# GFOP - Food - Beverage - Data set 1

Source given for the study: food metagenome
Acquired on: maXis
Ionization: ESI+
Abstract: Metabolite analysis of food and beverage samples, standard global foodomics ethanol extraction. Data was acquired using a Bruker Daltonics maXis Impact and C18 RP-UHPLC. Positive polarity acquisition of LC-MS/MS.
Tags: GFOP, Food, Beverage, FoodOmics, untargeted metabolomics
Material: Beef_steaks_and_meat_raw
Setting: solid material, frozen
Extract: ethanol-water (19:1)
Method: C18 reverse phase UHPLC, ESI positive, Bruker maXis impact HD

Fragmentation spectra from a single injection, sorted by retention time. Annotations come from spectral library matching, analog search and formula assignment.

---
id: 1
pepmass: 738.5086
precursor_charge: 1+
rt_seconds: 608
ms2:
  109.1014: 0.047  # C8H13+
  121.1020: 0.059  # C9H13+
  124.9997: 0.048  # C2H6O4P+
  135.1189: 0.037
  184.0733: 0.708  # C5H15NO4P+
  185.0764: 0.119
  263.2387: 0.039
  304.2652: 0.040
  306.2776: 0.051  # C20H36NO+
  597.4880: 1.000  # C39H65O4+ (C2H8NO4P lost)
  597.5654: 0.039
  598.4913: 0.481
  599.4923: 0.075
  735.4590: 0.073
  735.5610: 0.057
  736.4560: 0.039
Annotation: Ion formula C41H73NO8P+; adduct and structure open. Likely class: Glycerophospholipids.

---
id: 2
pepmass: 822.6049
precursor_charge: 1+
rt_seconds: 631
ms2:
  117.0907: 0.116  # C6H13O2+
  157.1233: 0.080  # C9H17O2+
  166.1282: 0.065
  175.1334: 0.159  # C9H19O3+
  184.0741: 1.000
  185.0724: 0.067
  233.1793: 0.097
  651.5356: 0.053
  820.6295: 0.105
Annotation: Level 4: C47H85NO8P+.

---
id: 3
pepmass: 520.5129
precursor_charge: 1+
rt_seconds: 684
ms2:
  252.2727: 0.144
  264.2152: 0.059
  264.2689: 1.000  # C18H34N+
  265.2708: 0.271
  282.2786: 0.095  # C18H36NO+
  502.4977: 0.061  # C34H64NO+ (H2O lost)
  518.3771: 0.080
  520.5084: 0.067  # C34H66NO2+ precursor
Annotation: Cer 18:1;O2/16:0, C34H67NO3, [M+H-H2O]+ (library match). Compound class: ceramide.

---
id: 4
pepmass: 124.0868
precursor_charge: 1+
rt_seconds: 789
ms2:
  62.9317: 0.057
  80.0502: 0.045  # C5H6N+ (CH4N2 lost)
  83.0613: 0.397  # C4H7N2+ (C2H3N lost)
  107.0630: 0.086
  108.0668: 0.045
  122.0948: 0.166
  124.0868: 1.000  # C6H10N3+ precursor
Annotation: Ion formula C6H10N3+; adduct and structure open. Likely class: Diazines.
